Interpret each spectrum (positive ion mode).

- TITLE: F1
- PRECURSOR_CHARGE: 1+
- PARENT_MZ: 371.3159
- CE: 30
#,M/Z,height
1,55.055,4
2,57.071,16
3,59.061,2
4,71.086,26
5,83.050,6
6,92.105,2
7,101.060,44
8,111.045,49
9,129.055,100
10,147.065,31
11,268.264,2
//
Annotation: Fragments: 147.065 C6H11O4+, 129.055 C6H9O3+, 111.045 C6H7O2+, 101.060 C5H9O2+, 71.086 C5H11+, 57.071 C4H9+. Level 2: Di(2-ethylhexyl) adipate | C22H42O4 | [M+H]+ | CCCCC(CC)COC(=O)CCCCC(=O)OCC(CC)CCCC. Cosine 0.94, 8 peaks. Eluted at 2.3 min.

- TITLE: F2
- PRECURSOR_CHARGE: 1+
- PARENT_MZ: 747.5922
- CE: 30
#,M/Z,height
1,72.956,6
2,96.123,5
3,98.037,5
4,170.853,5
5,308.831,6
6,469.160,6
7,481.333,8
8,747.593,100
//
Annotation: No confident match or formula. Eluted at 2.3 min.

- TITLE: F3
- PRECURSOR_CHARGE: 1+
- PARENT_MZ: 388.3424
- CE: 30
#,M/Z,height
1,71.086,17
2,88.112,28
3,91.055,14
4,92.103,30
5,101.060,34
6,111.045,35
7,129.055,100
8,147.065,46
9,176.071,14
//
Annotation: Fragment formulas: 147.065 C6H11O4+, 129.055 C6H9O3+, 111.045 C6H7O2+, 101.060 C5H9O2+, 91.055 C7H7+, 71.086 C5H11+. The ion is C22H46NO4+. Confidence 1.00. Eluted at 2.3 min.

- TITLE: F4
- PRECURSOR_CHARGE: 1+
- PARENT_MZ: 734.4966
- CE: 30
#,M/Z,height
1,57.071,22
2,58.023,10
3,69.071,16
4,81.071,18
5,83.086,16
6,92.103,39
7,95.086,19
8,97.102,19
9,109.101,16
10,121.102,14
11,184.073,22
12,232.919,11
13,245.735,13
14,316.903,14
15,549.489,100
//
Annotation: Fragments: 549.489 C35H65O4+, 97.102 C7H13+, 95.086 C7H11+, 57.071 C4H9+. Level 3: PS 32:1 | C38H72NO10P | [M+H]+. Eluted at 2.4 min.

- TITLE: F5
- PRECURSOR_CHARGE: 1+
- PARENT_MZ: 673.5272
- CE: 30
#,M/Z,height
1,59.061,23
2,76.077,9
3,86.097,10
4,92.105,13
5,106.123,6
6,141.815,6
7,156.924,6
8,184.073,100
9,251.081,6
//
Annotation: Assigned ions: 251.081 C8H16N2O5P+, 184.073 C5H15NO4P+, 86.097 C5H12N+, 76.077 C3H10NO+, 59.061 C2H7N2+. Level 3: SM 32:2;O2 | C37H73N2O6P | [M+H]+. Eluted at 2.4 min.

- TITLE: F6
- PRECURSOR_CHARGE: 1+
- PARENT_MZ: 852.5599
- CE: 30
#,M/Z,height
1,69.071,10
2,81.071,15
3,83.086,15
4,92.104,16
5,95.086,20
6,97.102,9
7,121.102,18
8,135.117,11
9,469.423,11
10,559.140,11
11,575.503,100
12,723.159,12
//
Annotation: Assigned ions: 121.102 C9H13+, 95.086 C7H11+, 83.086 C6H11+, 81.071 C6H9+. PI 34:2, C43H79O13P, [M+NH4]+; phosphatidylinositol by its class-specific fragments. Only the total of carbons and double bonds is known. Eluted at 2.4 min.

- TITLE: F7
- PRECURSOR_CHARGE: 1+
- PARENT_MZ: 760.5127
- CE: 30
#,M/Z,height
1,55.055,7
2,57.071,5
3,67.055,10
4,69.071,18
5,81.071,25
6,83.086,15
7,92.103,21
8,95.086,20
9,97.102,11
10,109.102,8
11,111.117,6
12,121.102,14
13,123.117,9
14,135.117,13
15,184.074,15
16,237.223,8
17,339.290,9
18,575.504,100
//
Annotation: [M+H]+ of PS 34:2, C40H74NO10P (rule-based lipid annotation). Sum composition; the individual chains are not resolved. Eluted at 2.4 min.

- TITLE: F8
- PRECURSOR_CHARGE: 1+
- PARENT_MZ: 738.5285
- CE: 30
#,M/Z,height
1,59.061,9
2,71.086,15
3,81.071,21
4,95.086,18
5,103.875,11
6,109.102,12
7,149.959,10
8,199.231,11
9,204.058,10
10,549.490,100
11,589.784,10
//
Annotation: Assigned ions: 549.490 C35H65O4+, 81.071 C6H9+. PG 32:1, C38H73O10P, [M+NH4]+; phosphatidylglycerol (or its isomer BMP) by its class-specific fragments. Eluted at 2.4 min.

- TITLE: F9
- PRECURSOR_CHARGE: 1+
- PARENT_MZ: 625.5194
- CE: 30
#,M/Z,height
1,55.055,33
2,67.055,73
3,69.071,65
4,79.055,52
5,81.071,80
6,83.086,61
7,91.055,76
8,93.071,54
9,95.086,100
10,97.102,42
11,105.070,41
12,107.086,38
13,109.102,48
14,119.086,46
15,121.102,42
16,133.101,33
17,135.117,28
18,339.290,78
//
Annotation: Peaks explained: 95.086 C7H11+, 81.071 C6H9+. Ion C41H69O4+, likely [M+H-H2O]+ of C41H70O5; structure open. Confidence 0.91. Eluted at 2.4 min.

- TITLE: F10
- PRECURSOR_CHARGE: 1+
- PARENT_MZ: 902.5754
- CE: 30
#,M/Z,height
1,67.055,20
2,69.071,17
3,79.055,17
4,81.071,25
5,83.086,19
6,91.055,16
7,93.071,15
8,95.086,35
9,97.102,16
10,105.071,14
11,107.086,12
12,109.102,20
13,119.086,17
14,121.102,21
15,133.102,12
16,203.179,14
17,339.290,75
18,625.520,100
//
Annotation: Assigned ions: 339.290 C21H39O3+, 95.086 C7H11+. Level 3: PI 38:5 | C47H81O13P | [M+NH4]+. Sum composition; the individual chains are not resolved. Eluted at 2.4 min.

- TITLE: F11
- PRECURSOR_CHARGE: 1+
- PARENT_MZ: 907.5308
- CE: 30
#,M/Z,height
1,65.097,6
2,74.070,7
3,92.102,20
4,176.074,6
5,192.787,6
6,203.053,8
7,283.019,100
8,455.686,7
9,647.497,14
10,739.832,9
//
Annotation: Fragment formulas: 283.019 C6H13NaO9P+, 203.053 C6H12NaO6+. Ion C47H81NaO13P+, likely [M+Na]+ of C47H81O13P; structure open. Confidence 0.90. Eluted at 2.4 min.

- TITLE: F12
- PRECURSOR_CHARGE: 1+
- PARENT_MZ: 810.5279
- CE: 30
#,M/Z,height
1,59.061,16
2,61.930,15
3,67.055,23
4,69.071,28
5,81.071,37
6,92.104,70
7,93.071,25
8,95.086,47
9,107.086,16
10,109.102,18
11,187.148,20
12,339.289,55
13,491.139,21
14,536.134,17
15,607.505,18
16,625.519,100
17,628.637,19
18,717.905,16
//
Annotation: [M+H]+ of PS 38:5, C44H76NO10P (rule-based lipid annotation). Eluted at 2.4 min.

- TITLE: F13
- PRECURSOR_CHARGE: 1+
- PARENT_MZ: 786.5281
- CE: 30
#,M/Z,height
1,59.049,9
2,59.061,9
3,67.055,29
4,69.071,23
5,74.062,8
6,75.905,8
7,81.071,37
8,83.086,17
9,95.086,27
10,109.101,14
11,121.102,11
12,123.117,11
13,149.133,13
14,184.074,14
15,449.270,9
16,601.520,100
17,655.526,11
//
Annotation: Fragment formulas: 601.520 C39H69O4+, 95.086 C7H11+, 83.086 C6H11+, 81.071 C6H9+, 69.071 C5H9+, 67.055 C5H7+. Fragments are those of a phosphatidylserine. Mass fits PS 36:3, C42H76NO10P, as [M+H]+. Eluted at 2.5 min.

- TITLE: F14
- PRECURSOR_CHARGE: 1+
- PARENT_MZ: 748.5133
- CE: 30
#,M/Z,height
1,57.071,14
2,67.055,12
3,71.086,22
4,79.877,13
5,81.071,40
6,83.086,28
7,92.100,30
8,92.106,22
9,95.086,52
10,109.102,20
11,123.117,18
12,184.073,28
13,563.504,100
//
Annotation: Main product ions: 563.504 C36H67O4+, 109.102 C8H13+, 95.086 C7H11+, 83.086 C6H11+, 81.071 C6H9+, 71.086 C5H11+. [M+H]+ of PS 33:1, C39H74NO10P (rule-based lipid annotation). Eluted at 2.5 min.

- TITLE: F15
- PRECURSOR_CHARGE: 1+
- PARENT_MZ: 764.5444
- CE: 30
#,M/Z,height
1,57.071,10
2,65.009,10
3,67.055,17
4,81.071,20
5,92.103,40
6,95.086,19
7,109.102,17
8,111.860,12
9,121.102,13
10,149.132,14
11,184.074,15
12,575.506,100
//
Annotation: Fragments: 575.506 C37H67O4+, 95.086 C7H11+, 81.071 C6H9+, 67.055 C5H7+. [M+NH4]+ of PG 34:2, C40H75O10P (rule-based lipid annotation). Eluted at 2.5 min.

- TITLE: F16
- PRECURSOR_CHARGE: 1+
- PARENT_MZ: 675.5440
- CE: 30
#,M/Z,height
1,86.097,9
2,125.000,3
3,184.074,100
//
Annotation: Assigned ions: 184.074 C5H15NO4P+, 86.097 C5H12N+. SM 32:1;O2, C37H75N2O6P, [M+H]+; sphingomyelin by its class-specific fragments. Only the total of carbons and double bonds is known. Eluted at 2.5 min.

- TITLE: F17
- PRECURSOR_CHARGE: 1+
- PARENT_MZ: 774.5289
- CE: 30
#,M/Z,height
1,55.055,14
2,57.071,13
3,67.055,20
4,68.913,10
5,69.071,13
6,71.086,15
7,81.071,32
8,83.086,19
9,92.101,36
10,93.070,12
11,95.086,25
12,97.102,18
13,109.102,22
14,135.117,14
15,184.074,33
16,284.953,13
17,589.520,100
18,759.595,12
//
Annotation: Main product ions: 589.520 C38H69O4+, 109.102 C8H13+, 95.086 C7H11+, 81.071 C6H9+. Level 3: PS 35:2 | C41H76NO10P | [M+H]+. Eluted at 2.5 min.

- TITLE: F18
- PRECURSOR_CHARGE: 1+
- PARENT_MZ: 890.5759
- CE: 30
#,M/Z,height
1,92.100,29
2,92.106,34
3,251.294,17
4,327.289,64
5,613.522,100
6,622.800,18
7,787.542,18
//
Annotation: Fragments: 787.542 C46H75O10+, 613.522 C40H69O4+. PI 37:4, C46H81O13P, [M+NH4]+; phosphatidylinositol by its class-specific fragments. Eluted at 2.5 min.

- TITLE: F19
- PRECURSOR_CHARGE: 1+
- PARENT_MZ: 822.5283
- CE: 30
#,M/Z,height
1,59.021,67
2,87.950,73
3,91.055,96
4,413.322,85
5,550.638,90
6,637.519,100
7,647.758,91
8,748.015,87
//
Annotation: PS 39:6, C45H76NO10P, [M+H]+; phosphatidylserine by its class-specific fragments. Eluted at 2.5 min.

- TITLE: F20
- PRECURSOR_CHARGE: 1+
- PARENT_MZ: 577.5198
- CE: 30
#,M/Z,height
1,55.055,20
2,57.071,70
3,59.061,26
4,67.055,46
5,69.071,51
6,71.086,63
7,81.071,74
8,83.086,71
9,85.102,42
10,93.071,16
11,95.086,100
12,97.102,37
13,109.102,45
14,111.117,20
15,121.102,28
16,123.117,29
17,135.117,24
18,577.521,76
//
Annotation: Main product ions: 95.086 C7H11+, 83.086 C6H11+, 81.071 C6H9+, 57.071 C4H9+. The ion is C37H69O4+. Likely class: Glycerolipids. Confidence 1.00. Eluted at 2.5 min.

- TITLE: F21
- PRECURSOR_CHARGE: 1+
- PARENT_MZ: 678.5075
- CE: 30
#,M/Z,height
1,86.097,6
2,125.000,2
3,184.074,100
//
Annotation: Fragment formulas: 184.074 C5H15NO4P+, 86.097 C5H12N+. PC 28:0, C36H72NO8P, [M+H]+; phosphatidylcholine by its class-specific fragments. Eluted at 2.5 min.

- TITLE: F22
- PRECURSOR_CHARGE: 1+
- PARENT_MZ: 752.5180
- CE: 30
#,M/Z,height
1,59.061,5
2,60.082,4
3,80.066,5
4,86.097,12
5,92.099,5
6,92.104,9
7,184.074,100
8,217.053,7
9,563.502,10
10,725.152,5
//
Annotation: Peaks explained: 184.074 C5H15NO4P+, 86.097 C5H12N+. Lipid PC 34:5 (C42H74NO8P, [M+H]+); chains and positions are not fixed. Confidence 0.95. Eluted at 2.5 min.

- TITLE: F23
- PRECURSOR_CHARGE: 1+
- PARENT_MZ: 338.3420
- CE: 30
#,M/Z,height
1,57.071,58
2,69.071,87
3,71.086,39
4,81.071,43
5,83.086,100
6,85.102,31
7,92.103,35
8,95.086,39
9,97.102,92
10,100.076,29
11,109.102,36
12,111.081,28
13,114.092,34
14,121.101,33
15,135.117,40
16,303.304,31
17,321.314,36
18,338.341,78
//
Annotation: Lipid FA 22:1 amide (C22H43NO, [M+H]+), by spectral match. Eluted at 2.5 min.

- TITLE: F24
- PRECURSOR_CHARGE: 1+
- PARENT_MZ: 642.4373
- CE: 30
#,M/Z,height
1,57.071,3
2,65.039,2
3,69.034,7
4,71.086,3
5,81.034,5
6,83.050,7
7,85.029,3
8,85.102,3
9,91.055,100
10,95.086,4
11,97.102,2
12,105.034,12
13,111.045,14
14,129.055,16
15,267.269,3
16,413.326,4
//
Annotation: Main product ions: 129.055 C6H9O3+, 111.045 C6H7O2+, 91.055 C7H7+. Ion C38H60NO7+, likely [M+NH4]+ of C38H56O7; structure open. Confidence 0.94. Eluted at 2.5 min.
Ranked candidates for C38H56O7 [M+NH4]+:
  CCCCCCCCCCCCCCCCCC(=O)OCC(O)C1OC(c2ccccc2)OC2COC(c3ccccc3)OC21 (0.12)
  CC(C)CCCCCCCCCCCCCCC(=O)OCC(O)C1OC(c2ccccc2)OC2COC(c3ccccc3)OC21 (0.04)
  other (0.84)

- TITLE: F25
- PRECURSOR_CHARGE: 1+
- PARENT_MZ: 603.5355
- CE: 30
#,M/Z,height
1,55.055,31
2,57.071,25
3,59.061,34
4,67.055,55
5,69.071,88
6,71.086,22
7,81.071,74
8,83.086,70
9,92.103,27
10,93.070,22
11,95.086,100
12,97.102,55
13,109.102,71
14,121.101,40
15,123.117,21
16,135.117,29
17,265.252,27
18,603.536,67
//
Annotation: Fragment formulas: 109.102 C8H13+, 95.086 C7H11+, 83.086 C6H11+, 81.071 C6H9+, 69.071 C5H9+, 67.055 C5H7+. Ion C39H71O4+, likely [M+H-H2O]+ of C39H72O5; structure open. Likely class: Glycerolipids. Confidence 0.94. Eluted at 2.5 min.

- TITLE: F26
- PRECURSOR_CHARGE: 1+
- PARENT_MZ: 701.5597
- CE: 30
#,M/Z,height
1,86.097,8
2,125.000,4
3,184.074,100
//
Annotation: Assigned ions: 184.074 C5H15NO4P+, 86.097 C5H12N+. Fragments are those of a sphingomyelin. Mass fits SM 34:2;O2, C39H77N2O6P, as [M+H]+. Eluted at 2.5 min.

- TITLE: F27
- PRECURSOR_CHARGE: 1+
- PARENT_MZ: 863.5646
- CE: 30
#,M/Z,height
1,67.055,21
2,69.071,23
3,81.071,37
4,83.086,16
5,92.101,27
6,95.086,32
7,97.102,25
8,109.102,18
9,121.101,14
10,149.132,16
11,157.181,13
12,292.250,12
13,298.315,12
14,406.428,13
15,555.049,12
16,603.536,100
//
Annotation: Fragments: 603.536 C39H71O4+, 97.102 C7H13+, 95.086 C7H11+, 81.071 C6H9+, 69.071 C5H9+, 67.055 C5H7+. Ion C45H84O13P+, likely [M+H]+ of C45H83O13P; structure open. Likely class: Glycerophospholipids. Confidence 1.00. Eluted at 2.5 min.

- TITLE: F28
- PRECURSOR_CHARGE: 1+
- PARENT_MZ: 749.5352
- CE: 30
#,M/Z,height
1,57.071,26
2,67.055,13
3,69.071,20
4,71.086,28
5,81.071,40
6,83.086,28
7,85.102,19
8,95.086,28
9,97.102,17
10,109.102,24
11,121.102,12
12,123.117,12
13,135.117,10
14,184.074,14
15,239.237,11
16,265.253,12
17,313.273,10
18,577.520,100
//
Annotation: Main product ions: 577.520 C37H69O4+, 95.086 C7H11+, 83.086 C6H11+, 81.071 C6H9+, 71.086 C5H11+, 57.071 C4H9+. Ion C40H78O10P+, likely [M+H]+ of C40H77O10P; structure open. Confidence 0.96. Eluted at 2.5 min.

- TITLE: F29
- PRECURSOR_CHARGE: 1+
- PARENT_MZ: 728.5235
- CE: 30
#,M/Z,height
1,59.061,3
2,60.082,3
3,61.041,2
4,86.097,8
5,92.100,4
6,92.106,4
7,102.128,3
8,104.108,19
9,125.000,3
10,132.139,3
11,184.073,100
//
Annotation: Fragments: 184.073 C5H15NO4P+, 104.108 C5H14NO+, 86.097 C5H12N+. Level 3: PC 32:3 | C40H74NO8P | [M+H]+. Only the total of carbons and double bonds is known. Eluted at 2.5 min.

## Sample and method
Sample origin: Homo sapiens
Instrument: Thermo Q Exactive Orbitrap
Extract: methanol
Material: melanoma cells
Strain: A375
Method: positive ion mode, C18 reversed phase
This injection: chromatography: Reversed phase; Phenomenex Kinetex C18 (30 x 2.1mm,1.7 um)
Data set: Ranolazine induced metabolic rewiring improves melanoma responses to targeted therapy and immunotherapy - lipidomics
